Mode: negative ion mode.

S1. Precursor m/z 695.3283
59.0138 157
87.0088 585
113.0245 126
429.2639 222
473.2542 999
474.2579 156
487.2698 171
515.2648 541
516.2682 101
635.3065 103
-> Ion formula C35H51O14-; adduct and structure open. Estimated probability 0.93. CE 27.5.
Peaks: 59.0138 C2H3O2-; 87.0088 C3H3O3-; 113.0245 C5H5O3-; 473.2542 C27H37O7-; 487.2698 C28H39O7-; 515.2648 C29H39O8-

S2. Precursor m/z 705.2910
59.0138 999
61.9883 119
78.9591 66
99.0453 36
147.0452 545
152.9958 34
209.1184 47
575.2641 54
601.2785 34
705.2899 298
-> Unknown. CE 27.5.

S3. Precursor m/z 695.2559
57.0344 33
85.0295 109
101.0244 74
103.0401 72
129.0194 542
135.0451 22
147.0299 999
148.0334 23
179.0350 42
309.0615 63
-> Best ion formula, uncertain: C33H43O16-. Estimated probability 0.81. CE 27.5.
Peaks: 85.0295 C4H5O2-; 101.0244 C4H5O3-; 103.0401 C4H7O3-; 129.0194 C5H5O4-; 147.0299 C5H7O5-; 179.0350 C9H7O4-; 309.0615 C14H13O8-

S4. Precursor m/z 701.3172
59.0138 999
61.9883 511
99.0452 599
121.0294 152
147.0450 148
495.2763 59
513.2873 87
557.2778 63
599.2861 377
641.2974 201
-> Ion formula C37H49O13-; adduct and structure open. Estimated probability 0.93. CE 27.5.
Peaks: 59.0138 C2H3O2-; 99.0452 C5H7O2-; 121.0294 C7H5O2-; 147.0450 C9H7O2-; 495.2763 C30H39O6-; 513.2873 C30H41O7-; 557.2778 C31H41O9-; 599.2861 C33H43O10-; 641.2974 C35H45O11-

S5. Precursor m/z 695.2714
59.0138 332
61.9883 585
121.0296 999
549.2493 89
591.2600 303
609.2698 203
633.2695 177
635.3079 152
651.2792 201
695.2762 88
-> Ion formula C37H43O13-; adduct and structure open. Estimated probability 0.95. CE 27.5.
Peaks: 59.0138 C2H3O2-; 121.0296 C7H5O2-; 549.2493 C32H37O8-; 591.2600 C34H39O9-; 695.2762 precursor

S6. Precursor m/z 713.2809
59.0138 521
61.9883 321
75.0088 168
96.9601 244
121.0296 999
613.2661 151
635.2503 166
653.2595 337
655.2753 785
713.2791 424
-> Ion formula C37H45O14-; adduct and structure open. Estimated probability 0.91. CE 27.5.
Peaks: 59.0138 C2H3O2-; 75.0088 C2H3O3-; 121.0296 C7H5O2-; 613.2661 C33H41O11-; 635.2503 C35H39O11-; 713.2791 precursor

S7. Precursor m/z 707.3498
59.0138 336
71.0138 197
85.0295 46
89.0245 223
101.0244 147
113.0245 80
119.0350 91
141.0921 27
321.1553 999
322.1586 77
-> Formula only (level 4): ion C33H55O16-; adduct uncertain. CE 27.5.
Peaks: 59.0138 C2H3O2-; 71.0138 C3H3O2-; 85.0295 C4H5O2-; 89.0245 C3H5O3-; 101.0244 C4H5O3-; 113.0245 C5H5O3-; 119.0350 C4H7O4-; 321.1553 C14H25O8-

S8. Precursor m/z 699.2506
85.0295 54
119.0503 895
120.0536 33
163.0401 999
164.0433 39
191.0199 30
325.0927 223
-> Ion formula C32H43O17-; adduct and structure open. Estimated probability 0.97. CE 27.5.
Peaks: 85.0295 C4H5O2-; 119.0503 C8H7O-; 163.0401 C9H7O3-; 325.0927 C15H17O8-

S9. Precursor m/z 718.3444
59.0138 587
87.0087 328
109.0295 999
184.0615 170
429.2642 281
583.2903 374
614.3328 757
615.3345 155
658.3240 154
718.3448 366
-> Ion formula C37H52NO13-; adduct and structure open. Estimated probability 0.96. CE 27.5.
Peaks: 59.0138 C2H3O2-; 87.0087 C3H3O3-; 109.0295 C6H5O2-; 184.0615 C8H10NO4-; 658.3240 C35H48NO11-; 718.3448 precursor

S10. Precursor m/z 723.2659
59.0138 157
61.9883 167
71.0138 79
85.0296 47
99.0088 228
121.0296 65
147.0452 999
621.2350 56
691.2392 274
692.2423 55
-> Ion formula C38H43O14-; adduct and structure open. Estimated probability 1.00. CE 27.5.
Peaks: 59.0138 C2H3O2-; 71.0138 C3H3O2-; 85.0296 C4H5O2-; 99.0088 C4H3O3-; 121.0296 C7H5O2-; 147.0452 C9H7O2-; 621.2350 C34H37O11-; 691.2392 C37H39O13-

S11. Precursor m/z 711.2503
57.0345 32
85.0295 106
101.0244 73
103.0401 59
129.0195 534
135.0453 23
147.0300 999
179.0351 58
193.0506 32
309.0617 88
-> Best ion formula, uncertain: C33H43O17-. Estimated probability 0.81. CE 27.5.
Peaks: 85.0295 C4H5O2-; 101.0244 C4H5O3-; 103.0401 C4H7O3-; 129.0195 C5H5O4-; 147.0300 C5H7O5-; 179.0351 C9H7O4-; 309.0617 C14H13O8-

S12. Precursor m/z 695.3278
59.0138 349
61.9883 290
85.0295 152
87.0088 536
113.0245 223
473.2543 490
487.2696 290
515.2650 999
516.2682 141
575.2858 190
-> Ion formula C35H51O14-; adduct and structure open. Estimated probability 0.93. CE 27.5.
Peaks: 59.0138 C2H3O2-; 85.0295 C4H5O2-; 87.0088 C3H3O3-; 113.0245 C5H5O3-; 473.2543 C27H37O7-; 515.2650 C29H39O8-

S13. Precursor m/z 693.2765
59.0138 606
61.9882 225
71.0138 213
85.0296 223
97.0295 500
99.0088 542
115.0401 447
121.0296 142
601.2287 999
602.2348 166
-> Ion formula C34H45O15-; adduct and structure open. Estimated probability 0.92. CE 27.5.
Peaks: 59.0138 C2H3O2-; 71.0138 C3H3O2-; 85.0296 C4H5O2-; 97.0295 C5H5O2-; 99.0088 C4H3O3-; 115.0401 C5H7O3-; 121.0296 C7H5O2-; 601.2287 C31H37O12-

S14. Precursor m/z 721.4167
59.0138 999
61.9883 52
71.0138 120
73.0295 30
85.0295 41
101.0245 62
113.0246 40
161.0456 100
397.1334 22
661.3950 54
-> Likely formula C39H62O12 ([M-H]-, ion C39H61O12-). Estimated probability 0.94. CE 27.5.
Peaks: 59.0138 C2H3O2-; 71.0138 C3H3O2-; 85.0295 C4H5O2-; 101.0245 C4H5O3-; 113.0246 C5H5O3-; 161.0456 C6H9O5-

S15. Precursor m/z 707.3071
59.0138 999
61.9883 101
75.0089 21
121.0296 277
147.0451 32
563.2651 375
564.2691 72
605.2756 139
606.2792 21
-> Ion formula C39H47O12-; adduct and structure open. Estimated probability 0.96. CE 27.5.
Peaks: 59.0138 C2H3O2-; 121.0296 C7H5O2-; 563.2651 C33H39O8-; 605.2756 C35H41O9-

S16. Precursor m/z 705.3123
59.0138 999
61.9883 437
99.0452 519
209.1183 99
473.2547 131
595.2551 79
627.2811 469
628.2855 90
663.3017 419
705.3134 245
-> Ion formula C36H49O14-; adduct and structure open. Estimated probability 0.96. CE 27.5.
Peaks: 59.0138 C2H3O2-; 99.0452 C5H7O2-; 209.1183 C12H17O3-; 473.2547 C27H37O7-; 595.2551 C33H39O10-; 627.2811 C34H43O11-; 705.3134 precursor

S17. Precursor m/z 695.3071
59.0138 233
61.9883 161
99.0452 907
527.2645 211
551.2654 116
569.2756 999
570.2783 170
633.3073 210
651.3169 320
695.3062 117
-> Ion formula C38H47O12-; adduct and structure open. Estimated probability 0.99. CE 27.5.
Peaks: 59.0138 C2H3O2-; 99.0452 C5H7O2-; 551.2654 C32H39O8-; 569.2756 C32H41O9-; 633.3073 C37H45O9-; 695.3062 precursor

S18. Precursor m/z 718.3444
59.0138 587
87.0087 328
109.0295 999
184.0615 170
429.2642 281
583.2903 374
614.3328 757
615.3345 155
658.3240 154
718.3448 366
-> Ion formula C37H52NO13-; adduct and structure open. Estimated probability 0.96. CE 27.5.
Peaks: 59.0138 C2H3O2-; 87.0087 C3H3O3-; 109.0295 C6H5O2-; 184.0615 C8H10NO4-; 658.3240 C35H48NO11-; 718.3448 precursor

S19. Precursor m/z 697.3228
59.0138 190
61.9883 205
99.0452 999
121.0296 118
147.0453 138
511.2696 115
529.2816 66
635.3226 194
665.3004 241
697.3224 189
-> Ion formula C38H49O12-; adduct and structure open. Estimated probability 0.99. CE 27.5.
Peaks: 59.0138 C2H3O2-; 99.0452 C5H7O2-; 121.0296 C7H5O2-; 147.0453 C9H7O2-; 529.2816 C30H41O8-; 635.3226 C37H47O9-; 665.3004 C37H45O11-; 697.3224 precursor

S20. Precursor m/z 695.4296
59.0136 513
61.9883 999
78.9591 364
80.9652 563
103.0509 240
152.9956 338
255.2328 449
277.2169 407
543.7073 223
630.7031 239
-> No annotation. CE 27.5.

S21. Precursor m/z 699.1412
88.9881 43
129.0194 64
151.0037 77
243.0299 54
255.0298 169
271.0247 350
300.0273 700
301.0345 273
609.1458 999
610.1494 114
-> Likely formula C28H30O18 ([M+HCOO]-, ion C29H31O20-). Class: Flavonoids. Estimated probability 0.92. CE 27.5.
Peaks: 88.9881 C2HO4-; 129.0194 C5H5O4-; 243.0299 C13H7O5-; 609.1458 C27H29O16-

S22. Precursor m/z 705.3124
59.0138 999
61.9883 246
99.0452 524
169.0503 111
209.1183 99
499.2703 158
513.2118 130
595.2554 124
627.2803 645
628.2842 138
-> Ion formula C36H49O14-; adduct and structure open. Estimated probability 0.96. CE 27.5.
Peaks: 59.0138 C2H3O2-; 99.0452 C5H7O2-; 169.0503 C8H9O4-; 209.1183 C12H17O3-; 499.2703 C29H39O7-; 595.2554 C33H39O10-

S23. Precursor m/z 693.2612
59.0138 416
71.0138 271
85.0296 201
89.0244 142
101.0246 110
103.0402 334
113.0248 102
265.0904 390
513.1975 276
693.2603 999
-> Likely formula C30H46O18 ([M-H]-, ion C30H45O18-). Estimated probability 0.94. CE 27.5.
Peaks: 59.0138 C2H3O2-; 71.0138 C3H3O2-; 85.0296 C4H5O2-; 89.0244 C3H5O3-; 101.0246 C4H5O3-; 103.0402 C4H7O3-; 113.0248 C5H5O3-; 513.1975 C24H33O12-; 693.2603 precursor

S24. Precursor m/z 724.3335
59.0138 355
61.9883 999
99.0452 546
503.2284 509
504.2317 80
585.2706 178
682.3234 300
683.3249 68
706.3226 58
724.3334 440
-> Ion formula C39H50NO12-; adduct and structure open. Estimated probability 0.96. CE 27.5.
Peaks: 59.0138 C2H3O2-; 99.0452 C5H7O2-; 503.2284 C27H35O9-; 585.2706 C32H41O10-; 682.3234 C37H48NO11-; 724.3334 precursor

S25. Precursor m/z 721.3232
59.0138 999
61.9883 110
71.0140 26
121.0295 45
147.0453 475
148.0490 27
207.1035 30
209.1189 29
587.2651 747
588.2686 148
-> Unknown. CE 27.5.

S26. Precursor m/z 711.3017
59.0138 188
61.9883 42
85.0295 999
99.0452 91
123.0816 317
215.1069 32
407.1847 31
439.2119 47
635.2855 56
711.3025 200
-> Likely formula C38H48O13 ([M-H]-, ion C38H47O13-). Estimated probability 0.98. CE 27.5.
Peaks: 59.0138 C2H3O2-; 85.0295 C4H5O2-; 99.0452 C5H7O2-; 123.0816 C8H11O-; 711.3025 precursor

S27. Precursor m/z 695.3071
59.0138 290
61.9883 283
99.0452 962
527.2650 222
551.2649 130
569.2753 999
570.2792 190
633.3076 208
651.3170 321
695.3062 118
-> Ion formula C38H47O12-; adduct and structure open. Estimated probability 0.99. CE 27.5.
Peaks: 59.0138 C2H3O2-; 99.0452 C5H7O2-; 527.2650 C30H39O8-; 551.2649 C32H39O8-; 569.2753 C32H41O9-; 633.3076 C37H45O9-; 695.3062 precursor

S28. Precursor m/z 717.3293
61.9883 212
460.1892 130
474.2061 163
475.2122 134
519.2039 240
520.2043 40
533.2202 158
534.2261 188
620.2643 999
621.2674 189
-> Unassigned. CE 27.5.

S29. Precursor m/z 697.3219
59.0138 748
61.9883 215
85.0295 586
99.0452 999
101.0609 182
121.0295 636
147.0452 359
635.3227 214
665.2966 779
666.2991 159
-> Ion formula C38H49O12-; adduct and structure open. Estimated probability 0.99. CE 27.5.
Peaks: 59.0138 C2H3O2-; 85.0295 C4H5O2-; 99.0452 C5H7O2-; 101.0609 C5H9O2-; 121.0295 C7H5O2-; 147.0452 C9H7O2-; 635.3227 C37H47O9-; 665.2966 C37H45O11-

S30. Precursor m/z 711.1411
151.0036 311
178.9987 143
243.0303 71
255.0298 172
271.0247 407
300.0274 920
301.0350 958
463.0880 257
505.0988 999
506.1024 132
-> Likely formula C30H32O20 ([M-H]-, ion C30H31O20-). Estimated probability 0.98. CE 27.5.
Peaks: 243.0303 C13H7O5-; 300.0274 C15H8O7-•; 463.0880 C21H19O12-; 505.0988 C23H21O13-
Chance of each structure for C30H32O20 [M-H]-: O=C(O)CC(=O)OCC1OC(Oc2c(-c3ccc(OC4OC(CO)C(O)C(O)C4O)c(O)c3)oc3cc(O)cc(O)c3c2=O)C(O)C(O)C1O (0.12); O=C(O)CC(=O)OCC1OC(Oc2cc(-c3oc4cc(O)cc(O)c4c(=O)c3OC3OC(CO)C(O)C(O)C3O)ccc2O)C(O)C(O)C1O (in silico) (0.06); none of these (0.82)

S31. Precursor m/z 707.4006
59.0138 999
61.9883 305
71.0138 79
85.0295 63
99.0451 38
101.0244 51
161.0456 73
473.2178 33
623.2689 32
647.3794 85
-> Ion formula C38H59O12-; adduct and structure open. Estimated probability 0.97. CE 27.5.
Peaks: 59.0138 C2H3O2-; 71.0138 C3H3O2-; 85.0295 C4H5O2-; 101.0244 C4H5O3-; 161.0456 C6H9O5-

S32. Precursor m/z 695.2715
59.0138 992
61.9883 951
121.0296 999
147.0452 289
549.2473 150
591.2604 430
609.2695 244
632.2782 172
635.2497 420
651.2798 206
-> Ion formula C37H43O13-; adduct and structure open. Estimated probability 0.95. CE 27.5.
Peaks: 59.0138 C2H3O2-; 121.0296 C7H5O2-; 147.0452 C9H7O2-; 591.2604 C34H39O9-; 635.2497 C35H39O11-

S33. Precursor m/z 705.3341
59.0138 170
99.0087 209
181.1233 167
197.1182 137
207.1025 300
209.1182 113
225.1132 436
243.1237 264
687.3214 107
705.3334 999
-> Ion formula C33H53O16-; adduct and structure open. Estimated probability 0.98. CE 27.5.
Peaks: 59.0138 C2H3O2-; 99.0087 C4H3O3-; 181.1233 C11H17O2-; 197.1182 C11H17O3-; 207.1025 C12H15O3-; 209.1182 C12H17O3-; 225.1132 C12H17O4-; 243.1237 C12H19O5-; 705.3334 precursor

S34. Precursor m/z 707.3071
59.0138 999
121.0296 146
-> Ion formula C39H47O12-; adduct and structure open. Class: Prenol lipids. Estimated probability 0.96. CE 27.5.
Peaks: 59.0138 C2H3O2-; 121.0296 C7H5O2-

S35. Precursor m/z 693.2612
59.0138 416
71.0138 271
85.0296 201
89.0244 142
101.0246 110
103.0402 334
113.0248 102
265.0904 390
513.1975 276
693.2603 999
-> Likely formula C30H46O18 ([M-H]-, ion C30H45O18-). Estimated probability 0.94. CE 27.5.
Peaks: 59.0138 C2H3O2-; 71.0138 C3H3O2-; 85.0296 C4H5O2-; 89.0244 C3H5O3-; 101.0246 C4H5O3-; 103.0402 C4H7O3-; 113.0248 C5H5O3-; 513.1975 C24H33O12-; 693.2603 precursor

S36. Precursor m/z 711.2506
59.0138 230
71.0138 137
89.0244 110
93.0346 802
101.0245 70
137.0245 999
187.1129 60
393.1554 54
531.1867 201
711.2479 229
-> Likely formula C33H44O17 ([M-H]-, ion C33H43O17-). Estimated probability 0.99. CE 27.5.
Peaks: 59.0138 C2H3O2-; 71.0138 C3H3O2-; 89.0244 C3H5O3-; 93.0346 C6H5O-; 101.0245 C4H5O3-; 137.0245 C7H5O3-; 187.1129 C13H15O-; 393.1554 C20H25O8-; 711.2479 precursor

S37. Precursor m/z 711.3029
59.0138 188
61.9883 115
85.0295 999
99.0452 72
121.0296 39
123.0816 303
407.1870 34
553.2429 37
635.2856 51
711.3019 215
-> Ion formula C38H47O13-; adduct and structure open. Estimated probability 0.99. CE 27.5.
Peaks: 59.0138 C2H3O2-; 85.0295 C4H5O2-; 99.0452 C5H7O2-; 123.0816 C8H11O-; 711.3019 precursor

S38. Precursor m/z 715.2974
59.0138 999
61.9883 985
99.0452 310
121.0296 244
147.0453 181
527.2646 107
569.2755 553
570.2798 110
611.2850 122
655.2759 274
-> Ion formula C37H47O14-; adduct and structure open. Estimated probability 0.93. CE 27.5.
Peaks: 59.0138 C2H3O2-; 99.0452 C5H7O2-; 121.0296 C7H5O2-; 147.0453 C9H7O2-; 569.2755 C32H41O9-; 655.2759 C35H43O12-

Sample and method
Source given for the study: Melia azedarach
MS platform: Q Exactive
Data set: Reference metabolome of Melia azedarach, several tissues, redundant spectra removed
